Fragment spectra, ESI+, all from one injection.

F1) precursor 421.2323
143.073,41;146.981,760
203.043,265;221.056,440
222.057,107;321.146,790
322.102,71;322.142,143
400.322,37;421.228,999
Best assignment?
Likely formula C18H39O7P ([M+Na]+, ion C18H39NaO7P+). Likely class: Organic phosphoric acids and derivatives. Estimated probability 0.99. It comes off at 473 s.
Annotated peaks: 421.228: precursor; 321.146: C12H27NaO6P+; 203.043: C6H13NaO4P+; 146.981: C2H5NaO4P+
Structure candidates for C18H39O7P [M+Na]+, most likely first: Tri(butoxyethyl)phosphate, CCCCOCCOP(=O)(OCCOCCCC)OCCOCCCC (0.17); none of these (0.83)

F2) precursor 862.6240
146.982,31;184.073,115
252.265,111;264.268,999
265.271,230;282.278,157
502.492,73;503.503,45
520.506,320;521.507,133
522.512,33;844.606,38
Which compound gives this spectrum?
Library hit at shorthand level: Hex2Cer 18:1;O2/16:0 | C46H87NO13 | [M+H]+. Class: dihexosylceramide. It comes off at 504 s.
Annotated peaks: 282.278: C18H36NO+; 264.268: C18H34N+

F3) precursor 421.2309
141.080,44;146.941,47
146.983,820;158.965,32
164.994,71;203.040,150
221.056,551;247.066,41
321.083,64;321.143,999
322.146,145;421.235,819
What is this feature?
Likely formula C18H39O7P ([M+Na]+, ion C18H39NaO7P+). Likely class: Organic phosphoric acids and derivatives. Estimated probability 0.98. It comes off at 505 s.
Annotated peaks: 421.235: precursor; 321.143: C12H27NaO6P+; 146.983: C4H4O4P+
Structure candidates for C18H39O7P [M+Na]+, most likely first: Tri(butoxyethyl)phosphate, CCCCOCCOP(=O)(OCCOCCCC)OCCOCCCC (0.17); none of these (0.83)

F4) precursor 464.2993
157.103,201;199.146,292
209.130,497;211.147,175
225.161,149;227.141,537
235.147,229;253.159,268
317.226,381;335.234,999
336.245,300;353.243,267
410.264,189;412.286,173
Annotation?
Likely formula C26H41NO6 ([M+H]+, ion C26H42NO6+). Likely class: Steroids and steroid derivatives. Estimated probability 0.90. It comes off at 506 s.
Annotated peaks: 335.234: C24H31O+; 317.226: C24H29+; 253.159: C18H21O+; 235.147: C18H19+; 227.141: C16H19O+; 211.147: C16H19+
Structure candidates for C26H41NO6 [M+H]+, most likely first: 7-oxo-glycodeoxycholate, CC(CCC(=O)NCC(=O)O)C1CCC2C3C(=O)CC4CC(O)CCC4(C)C3CC(O)C12C (0.49); none of these (0.51)

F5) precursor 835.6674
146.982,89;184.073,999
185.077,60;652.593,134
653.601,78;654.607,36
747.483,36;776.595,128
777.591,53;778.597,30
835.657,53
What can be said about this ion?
Ion formula C47H93N2NaO6P+; adduct and structure open. Likely class: Sphingolipids. Estimated probability 0.95. It comes off at 514 s.
Annotated peaks: 835.657: precursor; 777.591: C43H83N2NaO6P+; 776.595: C44H84NNaO6P+; 146.982: C2H5NaO4P+

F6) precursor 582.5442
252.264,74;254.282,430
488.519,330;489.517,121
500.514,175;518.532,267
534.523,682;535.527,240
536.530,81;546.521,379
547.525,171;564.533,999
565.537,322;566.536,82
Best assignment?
Likely formula C36H71NO4 ([M+H]+, ion C36H72NO4+). Likely class: Sphingolipids. Estimated probability 0.97. It comes off at 517 s.
Annotated peaks: 564.533: C36H70NO3+; 546.521: C36H68NO2+; 534.523: C35H68NO2+; 518.532: C35H68NO+; 500.514: C35H66N+; 488.519: C34H66N+; 254.282: C17H36N+

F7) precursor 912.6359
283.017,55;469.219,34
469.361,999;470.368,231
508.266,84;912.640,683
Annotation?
Lipid Hex2Cer 36:1;O2 (C48H91NO13, [M+Na]+); chains and positions are not fixed. This ion alone may not settle the call. Estimated probability 0.92. It comes off at 532 s.
Annotated peaks: 912.640: precursor; 469.361: C29H50NaO3+

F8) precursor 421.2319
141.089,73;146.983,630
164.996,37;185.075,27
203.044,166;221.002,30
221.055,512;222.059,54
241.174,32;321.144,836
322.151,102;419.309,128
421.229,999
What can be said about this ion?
Likely formula C18H39O7P ([M+Na]+, ion C18H39NaO7P+). Likely class: Organic phosphoric acids and derivatives. Estimated probability 0.97. It comes off at 536 s.
Annotated peaks: 421.229: precursor; 321.144: C12H27NaO6P+
Structure candidates for C18H39O7P [M+Na]+, most likely first: Tri(butoxyethyl)phosphate, CCCCOCCOP(=O)(OCCOCCCC)OCCOCCCC (0.17); none of these (0.83)

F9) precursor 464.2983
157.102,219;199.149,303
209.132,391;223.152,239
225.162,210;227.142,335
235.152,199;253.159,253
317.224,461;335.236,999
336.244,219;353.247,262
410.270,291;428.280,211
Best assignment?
Likely formula C26H41NO6 ([M+H]+, ion C26H42NO6+). Likely class: Steroids and steroid derivatives. Estimated probability 0.90. It comes off at 537 s.
Annotated peaks: 428.280: C26H38NO4+; 410.270: C26H36NO3+; 353.247: C24H33O2+; 335.236: C24H31O+; 317.224: C24H29+; 253.159: C18H21O+; 235.152: C11H23O5+; 227.142: C16H19O+; 225.162: C17H21+; 223.152: C10H23O5+; 209.132: C16H17+; 199.149: C15H19+; 157.102: C12H13+
Structure candidates for C26H41NO6 [M+H]+, most likely first: 7-oxo-glycodeoxycholate, CC(CCC(=O)NCC(=O)O)C1CCC2C3C(=O)CC4CC(O)CCC4(C)C3CC(O)C12C (0.49); none of these (0.51)

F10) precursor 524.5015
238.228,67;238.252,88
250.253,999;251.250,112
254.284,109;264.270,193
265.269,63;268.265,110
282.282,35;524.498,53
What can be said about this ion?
Likely formula C33H65NO3 ([M+H]+, ion C33H66NO3+). Likely class: Sphingolipids. Estimated probability 0.98. It comes off at 551 s.
Annotated peaks: 524.498: precursor; 268.265: C17H34NO+; 264.270: C18H34N+; 254.284: C17H36N+; 250.253: C17H32N+; 238.252: C16H32N+

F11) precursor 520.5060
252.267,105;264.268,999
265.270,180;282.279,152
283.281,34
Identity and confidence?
[M+H-H2O]+ of Cer 18:1;O2/16:0, C34H67NO3 (rule-based lipid annotation). It comes off at 564 s.
Annotated peaks: 282.279: C18H36NO+; 264.268: C18H34N+; 252.267: C17H34N+

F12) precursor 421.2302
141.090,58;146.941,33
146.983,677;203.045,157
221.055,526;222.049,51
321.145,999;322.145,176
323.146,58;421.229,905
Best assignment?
Likely formula C18H39O7P ([M+Na]+, ion C18H39NaO7P+). Likely class: Organic phosphoric acids and derivatives. Estimated probability 0.98. It comes off at 566 s.
Annotated peaks: 421.229: precursor; 321.145: C12H27NaO6P+
Structure candidates for C18H39O7P [M+Na]+, most likely first: Tri(butoxyethyl)phosphate, CCCCOCCOP(=O)(OCCOCCCC)OCCOCCCC (0.17); none of these (0.83)

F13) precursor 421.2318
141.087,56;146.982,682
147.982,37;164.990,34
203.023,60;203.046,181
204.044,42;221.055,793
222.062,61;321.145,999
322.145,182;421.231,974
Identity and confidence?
Likely formula C18H39O7P ([M+Na]+, ion C18H39NaO7P+). Likely class: Organic phosphoric acids and derivatives. Estimated probability 0.98. It comes off at 568 s.
Annotated peaks: 421.231: precursor; 321.145: C12H27NaO6P+; 221.055: C6H15NaO5P+; 146.982: C2H5NaO4P+; 141.087: C6H14NaO2+
Structure candidates for C18H39O7P [M+Na]+, most likely first: Tri(butoxyethyl)phosphate, CCCCOCCOP(=O)(OCCOCCCC)OCCOCCCC (0.17); none of these (0.83)

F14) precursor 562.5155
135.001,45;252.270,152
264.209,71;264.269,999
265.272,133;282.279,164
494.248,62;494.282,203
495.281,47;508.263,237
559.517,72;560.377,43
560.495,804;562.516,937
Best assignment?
Level 3: Cer 18:1;O2/18:2 | C36H67NO3 | [M+H]+. It comes off at 576 s.
Annotated peaks: 562.516: precursor; 282.279: C18H36NO+; 264.269: C18H34N+; 252.270: C17H34N+

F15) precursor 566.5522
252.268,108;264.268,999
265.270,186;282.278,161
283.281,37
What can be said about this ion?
[M+H]+ of Cer 18:1;O2/18:0, C36H71NO3 (rule-based lipid annotation). It comes off at 596 s.
Annotated peaks: 282.278: C18H36NO+; 264.268: C18H34N+; 252.268: C17H34N+

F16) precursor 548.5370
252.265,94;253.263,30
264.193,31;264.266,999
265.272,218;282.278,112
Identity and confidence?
Head-group and chain ions give ceramide: Cer 18:1;O2/18:0, C36H71NO3, [M+H-H2O]+. It comes off at 599 s.
Annotated peaks: 282.278: C18H36NO+; 264.266: C18H34N+

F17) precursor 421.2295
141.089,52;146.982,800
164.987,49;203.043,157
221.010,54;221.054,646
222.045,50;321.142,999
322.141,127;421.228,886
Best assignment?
Likely formula C18H39O7P ([M+Na]+, ion C18H39NaO7P+). Likely class: Organic phosphoric acids and derivatives. Estimated probability 0.98. It comes off at 629 s.
Annotated peaks: 421.228: precursor; 321.142: C12H27NaO6P+; 221.054: C6H15NaO5P+; 203.043: C6H13NaO4P+; 146.982: C2H5NaO4P+
Structure candidates for C18H39O7P [M+Na]+, most likely first: Tri(butoxyethyl)phosphate, CCCCOCCOP(=O)(OCCOCCCC)OCCOCCCC (0.17); none of these (0.83)

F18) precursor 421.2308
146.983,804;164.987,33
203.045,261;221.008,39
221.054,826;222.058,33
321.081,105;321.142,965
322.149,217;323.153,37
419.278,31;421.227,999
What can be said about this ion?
C18H39O7P, seen as [M+Na]+. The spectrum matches Tri(butoxyethyl)phosphate, CCCCOCCOP(=O)(OCCOCCCC)OCCOCCCC (MSI level 2). (Organic phosphoric acids and derivatives). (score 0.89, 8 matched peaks). It comes off at 631 s.
Annotated peaks: 421.227: precursor; 321.142: C12H27NaO6P+; 221.054: C6H15NaO5P+

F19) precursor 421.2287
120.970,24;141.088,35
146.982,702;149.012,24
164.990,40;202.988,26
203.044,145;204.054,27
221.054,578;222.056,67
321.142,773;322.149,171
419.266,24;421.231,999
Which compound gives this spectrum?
Likely formula C18H39O7P ([M+Na]+, ion C18H39NaO7P+). Likely class: Organic phosphoric acids and derivatives. Estimated probability 0.98. It comes off at 661 s.
Annotated peaks: 421.231: precursor; 321.142: C12H27NaO6P+; 221.054: C6H15NaO5P+; 203.044: C6H13NaO4P+; 146.982: C2H5NaO4P+; 141.088: C6H14NaO2+
Structure candidates for C18H39O7P [M+Na]+, most likely first: Tri(butoxyethyl)phosphate, CCCCOCCOP(=O)(OCCOCCCC)OCCOCCCC (0.17); none of these (0.83)

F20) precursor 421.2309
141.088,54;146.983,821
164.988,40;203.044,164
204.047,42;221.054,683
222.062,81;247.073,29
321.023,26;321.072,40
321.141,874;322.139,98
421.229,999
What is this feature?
Likely formula C18H39O7P ([M+Na]+, ion C18H39NaO7P+). Likely class: Organic phosphoric acids and derivatives. Estimated probability 0.98. It comes off at 692 s.
Annotated peaks: 421.229: precursor; 321.141: C12H27NaO6P+; 221.054: C6H15NaO5P+; 141.088: C6H14NaO2+
Structure candidates for C18H39O7P [M+Na]+, most likely first: Tri(butoxyethyl)phosphate, CCCCOCCOP(=O)(OCCOCCCC)OCCOCCCC (0.17); none of these (0.83)

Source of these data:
Source given for the study: animalia
Instrument: maXis
Preparation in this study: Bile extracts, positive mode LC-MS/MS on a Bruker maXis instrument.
Method: positive mode LC-MS/MS, maXis
Material: bile
Study: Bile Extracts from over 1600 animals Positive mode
Keywords: Bile Acids, Animals, Bile Salts
Repository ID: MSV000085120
